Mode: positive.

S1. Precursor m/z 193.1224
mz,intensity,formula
135.0806,100,C9H11O+
133.0650,36,C9H9O+
133.1013,27,C10H13+
193.1205,18,C12H17O2+ precursor
93.0701,15,C7H9+
175.1120,15,C12H15O+
107.0856,10,C8H11+
151.1120,9,C10H15O+
105.0701,9,C8H9+
99.0441,6,C5H7O2+
123.0805,6,C8H11O+
91.0544,6,C7H7+
95.0492,5,C6H7O+
107.0494,5,C7H7O+
ID: Ion formula C12H17O2+; adduct and structure open. Estimated probability 1.00. Retention time: 2.0 min.

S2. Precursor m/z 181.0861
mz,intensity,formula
181.0861,100,C10H13O3+ precursor
163.0757,63,C10H11O2+
135.0806,59,C9H11O+
99.0442,44,C5H7O2+
95.0493,38,C6H7O+
93.0700,19,C7H9+
153.0913,16,C9H13O2+
111.0806,15,C7H11O+
121.0650,15,C8H9O+
107.0856,12,C8H11+
117.0700,8,C9H9+
123.0807,8,C8H11O+
123.0440,7,C7H7O2+
71.0496,7,C4H7O+
ID: Ion formula C10H13O3+; adduct and structure open. Estimated probability 1.00. Retention time: 1.7 min.

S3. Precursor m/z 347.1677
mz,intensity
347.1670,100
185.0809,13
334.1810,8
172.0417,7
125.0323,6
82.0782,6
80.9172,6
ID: Not annotated. Retention time: 1.8 min.

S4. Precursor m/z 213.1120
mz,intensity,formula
167.0706,100,C9H11O3+
107.0493,46,C7H7O+
163.0754,41,C10H11O2+
195.1018,25,C11H15O3+
213.1104,25,C11H17O4+ precursor
195.1510,22,
135.0803,22,C9H11O+
125.0599,13,C7H9O2+
155.0704,11,C8H11O3+
105.0701,11,C8H9+
153.0908,7,C9H13O2+
177.1389,7,
140.0465,7,
70.0656,5,
ID: Ion formula C11H17O4+; adduct and structure open. Class: Phenols. Estimated probability 1.00. Retention time: 2.0 min.

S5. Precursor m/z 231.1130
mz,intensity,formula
158.0968,100,C11H12N+
188.0708,37,C11H10NO2+
214.0865,27,C13H12NO2+
130.0653,25,C9H8N+ indolylmethyl (quinolinium)
146.0602,19,C9H8NO+
168.0810,16,C12H10N+
231.1134,16,C13H15N2O2+ precursor
144.0810,9,C10H10N+
154.0652,6,C11H8N+
74.0240,4,C2H4NO2+
102.0553,4,C4H8NO2+
185.1078,3,C12H13N2+
157.0891,3,
189.1026,2,
ID: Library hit: Tetrahydroharman-3-carboxylic acid; C13H14N2O2; [M+H]+; CC1NC(C(=O)O)Cc2c1[nH]c1ccccc21. No standard was run, so an isomer is possible. Retention time: 2.1 min.

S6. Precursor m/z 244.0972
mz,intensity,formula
244.0976,100,C14H14NO3+ precursor
96.0445,54,C5H6NO+
131.0493,43,C9H7O+
103.0544,37,C8H7+
107.0493,22,C7H7O+
149.0601,9,C9H9O2+
79.0545,3,C6H7+
186.8461,2,
81.0335,2,C5H5O+
94.1185,2,
71.0170,2,
ID: Ion formula C14H14NO3+; adduct and structure open. Class: Phenylpropanoic acids. Estimated probability 0.94. Retention time: 2.0 min.
Ranked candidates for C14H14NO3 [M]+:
2-(3-hydroxypyridin-1-ium-1-yl)-3-phenylpropanoate, O=C(O)C(Cc1ccccc1)[n+]1cccc(O)c1, p=0.30
not listed, p=0.70

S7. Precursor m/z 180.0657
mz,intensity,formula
94.0653,100,C6H8N+
180.0657,50,C9H10NO3+ precursor
136.0759,16,C8H10NO+
138.0551,13,C7H8NO2+
162.0552,13,C9H8NO2+
120.0445,2,C7H6NO+
ID: Neutral formula C9H9NO3 ([M+H]+); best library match 4-Acetamidobenzoic acid, SMILES CC(=O)Nc1ccc(C(=O)O)cc1. A positional isomer or stereoisomer could give the same spectrum. Belongs to Benzene and substituted derivatives. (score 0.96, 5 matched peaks). Retention time: 1.8 min.

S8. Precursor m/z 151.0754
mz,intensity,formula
123.0806,100,C8H11O+
151.0757,22,C9H11O2+ precursor
105.0701,20,C8H9+
95.0857,12,C7H11+
109.0650,9,C7H9O+
133.0649,7,C9H9O+
141.0547,6,
93.0701,6,C7H9+
95.0494,6,C6H7O+
81.0701,6,C6H9+
67.0547,6,C5H7+
79.0546,5,C6H7+
123.0445,4,C7H7O2+
128.0195,3,
ID: Ion formula C9H11O2+; adduct and structure open. Estimated probability 1.00. Retention time: 1.9 min.

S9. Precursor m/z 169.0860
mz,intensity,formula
141.0547,100,C7H9O3+
169.0863,92,C9H13O3+ precursor
125.0599,67,C7H9O2+
123.0806,61,C8H11O+
111.0442,43,C6H7O2+
109.0287,34,C6H5O2+
99.0442,24,C5H7O2+
97.0650,22,C6H9O+
151.0757,19,C9H11O2+
126.0312,17,C6H6O3+•
95.0856,16,C7H11+
143.0704,13,C7H11O3+
113.0598,10,C6H9O2+
105.0701,9,C8H9+
ID: Ion formula C9H13O3+; adduct and structure open. Estimated probability 1.00. Retention time: 1.9 min.

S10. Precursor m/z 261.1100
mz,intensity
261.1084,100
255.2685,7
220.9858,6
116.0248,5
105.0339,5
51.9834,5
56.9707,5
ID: Unknown. Retention time: 1.6 min.

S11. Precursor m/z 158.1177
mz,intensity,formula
158.1178,100,C8H16NO2+ precursor
97.0650,44,C6H9O+
143.0731,21,
125.0026,20,
69.0703,13,C5H9+
97.1013,10,C7H13+
106.9921,7,
55.0547,7,C4H7+
97.0077,5,
70.0656,5,C4H8N+
140.1071,4,C8H14NO+
55.9349,3,
128.9508,3,
135.9458,2,
ID: Ion formula C8H16NO2+; adduct and structure open. Estimated probability 1.00. Retention time: 1.8 min.

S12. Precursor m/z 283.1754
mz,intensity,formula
89.0598,100,C4H9O2+ from *CCOCCO
133.0860,41,C6H13O3+ from *CCOCCOCCO
177.1123,8,C8H17O4+ from *CCOCCOCCOCCO
283.1754,3,C12H27O7+ precursor
107.0704,3,
225.1098,2,
ID: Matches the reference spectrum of Hexaethylene glycol. Formula C12H26O7, ion [M+H]+, structure OCCOCCOCCOCCOCCOCCO. Class: Organooxygen compounds. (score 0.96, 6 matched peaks). Retention time: 1.5 min.

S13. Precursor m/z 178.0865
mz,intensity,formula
178.0866,100,C10H12NO2+ precursor
160.0761,53,C10H10NO+
119.0494,10,C8H7O+
132.0810,10,C9H10N+
134.0965,9,C9H12N+
58.0656,3,C3H8N+
91.0545,2,C7H7+
117.0576,2,
147.0446,2,C9H7O2+
134.0595,2,
79.0508,2,
80.9351,1,
63.9010,1,
ID: Likely formula C10H11NO2 ([M+H]+, ion C10H12NO2+). Estimated probability 0.90. Retention time: 1.5 min.
Ranked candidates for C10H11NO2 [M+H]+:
CN1CC23CC1C=CC2=CC(=O)O3, p=0.06
3-(methylaminomethyl)-3H-2-benzofuran-1-one, CNCC1OC(=O)c2ccccc21, p=0.06
not listed, p=0.88

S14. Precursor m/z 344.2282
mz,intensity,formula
89.0599,100,C4H9O2+ from *CCOCCO
133.0861,64,C6H13O3+ from *CCOCCOCCO
327.2020,29,C14H31O8+
177.1125,14,C8H17O4+ from *CCOCCOCCOCCO
87.0443,3,
283.1757,3,
239.1498,2,
107.0706,2,
ID: heptaethylene glycol, OCCOCCOCCOCCOCCOCCOCCO; C14H30O8, [M+NH4]+. No standard was run. Class: Organooxygen compounds. Estimated probability 0.96. Retention time: 2.0 min.
Ranked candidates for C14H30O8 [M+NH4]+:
heptaethylene glycol, OCCOCCOCCOCCOCCOCCOCCO, p=0.96
not listed, p=0.04

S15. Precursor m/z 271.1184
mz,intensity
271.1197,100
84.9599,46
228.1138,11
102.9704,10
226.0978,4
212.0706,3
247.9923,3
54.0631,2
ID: No annotation. Retention time: 1.4 min.

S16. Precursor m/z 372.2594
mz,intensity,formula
89.0599,100,C4H9O2+
133.0861,89,C6H13O3+
327.2019,69,C14H31O8+
177.1125,23,C8H17O4+
372.2601,9,C16H38NO8+ precursor
103.0391,7,C4H7O3+
239.1495,5,C10H23O6+
283.1751,5,C12H27O7+
221.1387,4,
87.0442,3,
107.0706,2,
ID: Likely formula C16H34O8 ([M+NH4]+, ion C16H38NO8+). Class: Organooxygen compounds. Estimated probability 0.95. Retention time: 2.1 min.
Ranked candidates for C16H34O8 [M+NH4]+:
CCOCCOCCOCCOCCOCCOCCOCCO, p=0.20
not listed, p=0.80

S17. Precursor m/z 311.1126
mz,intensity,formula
221.0812,100,C12H13O4+
197.0808,80,C10H13O4+
206.0583,32,C11H10O4+•
311.1134,31,C15H19O7+ precursor
165.0658,30,
275.0923,27,C15H15O5+
192.0791,25,C11H12O3+•
182.0581,23,C9H10O4+•
103.0393,22,C4H7O3+
236.0687,20,C12H12O5+•
251.0930,20,
281.1022,17,C14H17O6+
247.0976,15,C14H15O4+
223.0974,11,C12H15O4+
ID: Ion formula C15H19O7+; adduct and structure open. Estimated probability 0.99. Retention time: 2.0 min.

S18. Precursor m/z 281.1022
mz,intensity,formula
263.0919,100,C14H15O5+
81.0338,99,C5H5O+
221.0812,74,C12H13O4+
281.1013,35,C14H17O6+ precursor
235.0966,35,C13H15O4+
204.0785,26,C12H12O3+•
223.0956,22,
191.0708,21,C11H11O3+
209.0807,17,C11H13O4+
234.0899,15,
219.0656,15,C12H11O4+
220.0733,14,C12H12O4+•
192.0779,13,C11H12O3+•
195.1012,12,C11H15O3+
ID: Ion formula C14H17O6+; adduct and structure open. Estimated probability 0.99. Retention time: 2.0 min.

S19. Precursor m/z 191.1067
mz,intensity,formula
191.1066,100,C12H15O2+ precursor
131.0856,75,C10H11+
145.1014,46,C11H13+
149.0602,27,C9H9O2+
173.0965,25,C12H13O+
149.0964,20,C10H13O+
163.1125,17,C11H15O+
105.0702,16,C8H9+
121.0649,14,C8H9O+
121.1009,12,C9H13+
145.0648,11,C10H9O+
163.0752,11,C10H11O2+
147.0805,11,C10H11O+
107.0492,9,C7H7O+
ID: Ion formula C12H15O2+; adduct and structure open. May be an in-source fragment. Estimated probability 1.00. Retention time: 1.7 min.

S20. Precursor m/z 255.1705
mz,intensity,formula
255.1709,100,C13H23N2O3+ precursor
237.1604,23,C13H21N2O2+
219.1498,20,C13H19N2O+
167.0708,5,C9H11O3+
191.1543,2,C12H19N2+
209.1647,2,C12H21N2O+
237.1108,2,
84.0811,1,C5H10N+
70.0656,1,C4H8N+
71.0496,1,C4H7O+
123.0435,1,C7H7O2+
240.9764,1,
210.0570,1,
107.0607,1,C6H7N2+
ID: Ion formula C13H23N2O3+; adduct and structure open. Estimated probability 0.98. Retention time: 2.1 min.
Ranked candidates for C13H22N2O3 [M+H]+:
O=C(O)CCCCCCCCC(O)c1cnc[nH]1 (in silico), p=0.11
not listed, p=0.89

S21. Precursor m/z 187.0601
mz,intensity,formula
155.0340,100,C7H7O4+
127.0390,50,C6H7O3+
141.0546,21,C7H9O3+
109.0286,6,C6H5O2+
187.0601,5,C8H11O5+ precursor
169.0499,4,C8H9O4+
111.0443,3,
112.0154,3,
ID: Likely formula C8H10O5 ([M+H]+, ion C8H11O5+). Estimated probability 0.97. Retention time: 1.4 min.
Ranked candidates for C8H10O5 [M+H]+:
5,6-dimethoxybenzene-1,2,4-triol, COc1c(O)cc(O)c(O)c1OC, p=0.08
3,6-dimethoxybenzene-1,2,4-triol, COc1cc(O)c(OC)c(O)c1O (in silico), p=0.07
2,4-dimethoxybenzene-1,3,5-triol, COc1c(O)cc(O)c(OC)c1O, p=0.04
4R-Talactone B, COC(=O)CC1=C(O)C(=O)OC1C, p=0.04
not listed, p=0.77

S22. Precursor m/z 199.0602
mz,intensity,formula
140.0469,100,C7H8O3+•
95.0493,26,C6H7O+
155.0704,24,C8H11O3+
123.0443,17,C7H7O2+
181.0501,7,C9H9O4+
199.0603,5,C9H11O5+ precursor
85.0286,4,
125.0235,3,C6H5O3+
81.0338,3,
56.9654,2,
97.0651,2,
139.0396,2,
167.0344,2,C8H7O4+
ID: Putatively Syringic acid (C9H10O5, [M+H]+): COc1cc(C(=O)O)cc(OC)c1O. Class: Benzenoids > Benzene and substituted derivatives. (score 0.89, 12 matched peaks). Retention time: 2.1 min.

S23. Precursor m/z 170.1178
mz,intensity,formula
138.0915,100,C8H12NO+
170.1176,57,C9H16NO2+ precursor
110.0602,40,C6H8NO+
95.0857,34,C7H11+
110.0966,29,C7H12N+
140.1072,27,C8H14NO+
85.0651,13,C5H9O+
155.0342,12,
127.1119,11,C8H15O+
100.0477,10,
93.0698,9,C7H9+
97.0649,8,C6H9O+
99.0443,7,C5H7O2+
69.0703,7,C5H9+
ID: Ion formula C9H16NO2+; adduct and structure open. Estimated probability 1.00. Retention time: 2.0 min.

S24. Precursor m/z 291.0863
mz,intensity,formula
139.0391,100,C7H7O3+
123.0441,54,C7H7O2+
147.0442,19,C9H7O2+
165.0548,19,C9H9O3+
207.0654,9,C11H11O4+
291.0866,6,C15H15O6+ precursor
161.0599,5,C10H9O2+
179.0703,3,C10H11O3+
151.0391,3,C8H7O3+
119.0493,2,C8H7O+
ID: C15H14O6, seen as [M+H]+. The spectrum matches epicatechin, Oc1cc(O)c2c(c1)OC(c1ccc(O)c(O)c1)C(O)C2 (MSI level 2). The spectrum does not separate it from 3`,4,4`,5,7-Pentahydroxyflavan (Oc1cc(O)c2c(c1)OC(c1ccc(O)c(O)c1)CC2O). Belongs to Phenylpropanoids and polyketides > Flavonoids. Retention time: 1.5 min.

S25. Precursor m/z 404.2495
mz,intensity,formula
87.0443,100,C4H7O2+
89.0599,16,C4H9O2+
131.0705,14,C6H11O3+
113.0599,11,C6H9O2+
133.0862,8,C6H13O3+
175.0970,8,C8H15O4+
351.2017,6,C16H31O8+
95.0493,4,
73.0287,4,
157.0863,3,
73.0651,3,
219.1228,3,
ID: Ion formula C16H38NO10+; adduct and structure open. Another ion of the same compound would help confirm this. Estimated probability 0.91. Retention time: 2.2 min.

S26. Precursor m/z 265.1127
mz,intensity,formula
122.0715,100,C6H8N3+
144.0480,23,C6H10NOS+
81.0450,3,
ID: Ion formula C12H17N4OS+; adduct and structure open. Class: Diazines. Estimated probability 1.00. Retention time: 2.0 min.

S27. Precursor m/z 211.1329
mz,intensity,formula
99.0441,100,C5H7O2+
95.0492,23,C6H7O+
169.1223,23,C10H17O2+
193.1350,21,
109.0646,21,C7H9O+
151.1119,12,C10H15O+
153.0910,12,C9H13O2+
135.0806,10,C9H11O+
193.0848,9,
71.0493,9,C4H7O+
93.0703,8,C7H9+
165.1027,8,
165.0900,7,
151.0753,7,C9H11O2+
ID: Ion formula C12H19O3+; adduct and structure open. Estimated probability 1.00. Retention time: 1.6 min.

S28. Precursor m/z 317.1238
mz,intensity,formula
194.0577,100,C10H10O4+•
197.0812,83,C10H13O4+
209.0813,68,C11H13O4+
167.0705,48,C9H11O3+
185.0813,40,C9H13O4+
263.0919,40,C14H15O5+
182.0579,30,C9H10O4+•
281.1023,27,C14H17O6+
227.0920,26,C11H15O5+
170.0577,21,C8H10O4+•
178.0626,17,C10H10O3+•
251.0915,16,C13H15O5+
181.0864,15,C10H13O3+
97.0286,13,C5H5O2+
ID: Likely formula C14H20O8 ([M+H]+, ion C14H21O8+). Estimated probability 0.96. Retention time: 2.0 min.

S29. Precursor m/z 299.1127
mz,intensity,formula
251.0917,100,C13H15O5+
192.0783,79,C11H12O3+•
197.0813,53,C10H13O4+
223.0968,45,C12H15O4+
235.0965,44,C13H15O4+
236.0685,39,C12H12O5+•
194.0577,33,C10H10O4+•
208.0735,30,C11H12O4+•
281.1359,29,
220.0725,25,C12H12O4+•
182.0570,25,C9H10O4+•
263.0912,20,C14H15O5+
281.1019,19,C14H17O6+
209.0804,17,C11H13O4+
ID: Ion formula C14H19O7+; adduct and structure open. Estimated probability 0.99. Retention time: 2.0 min.

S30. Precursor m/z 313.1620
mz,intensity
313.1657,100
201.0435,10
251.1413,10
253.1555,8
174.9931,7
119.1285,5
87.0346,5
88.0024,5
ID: Unknown. Retention time: 1.8 min.

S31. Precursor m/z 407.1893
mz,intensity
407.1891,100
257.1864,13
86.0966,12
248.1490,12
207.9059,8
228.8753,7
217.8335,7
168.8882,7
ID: Not annotated. Retention time: 1.7 min.

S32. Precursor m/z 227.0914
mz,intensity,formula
167.0706,100,C9H11O3+
178.0627,54,C10H10O3+•
209.0813,40,C11H13O4+
227.0913,30,C11H15O5+ precursor
195.0656,24,C10H11O4+
166.0628,18,C9H10O3+•
181.0861,16,C10H13O3+
139.0756,15,C8H11O2+
85.0650,13,C5H9O+
191.1065,8,
149.0965,8,C10H13O+
163.0391,8,C9H7O3+
209.1163,8,
152.0470,8,
ID: Ion formula C11H15O5+; adduct and structure open. Estimated probability 1.00. Retention time: 2.0 min.

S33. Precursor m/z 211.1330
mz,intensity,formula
99.0442,100,C5H7O2+
193.1345,32,
169.1225,30,C10H17O2+
95.0493,28,C6H7O+
109.0650,21,C7H9O+
135.0807,14,C9H11O+
151.1122,13,C10H15O+
153.0913,13,C9H13O2+
71.0496,10,C4H7O+
93.0702,8,C7H9+
133.1014,7,C10H13+
165.1394,3,
95.0857,3,
175.1115,3,
ID: Ion formula C12H19O3+; adduct and structure open. Estimated probability 1.00. Retention time: 2.0 min.

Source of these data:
Species: Homo sapiens
Mass spectrometer: Q Exactive
Method: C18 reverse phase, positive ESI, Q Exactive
Material: feces swab
Time: day 3
Clinical group: Staphylococcus aureus device infection
Extract: ethanol-water (9:1)
Treatment: bacteriophage therapy with antibiotics
Project: Bacteriophage
MassIVE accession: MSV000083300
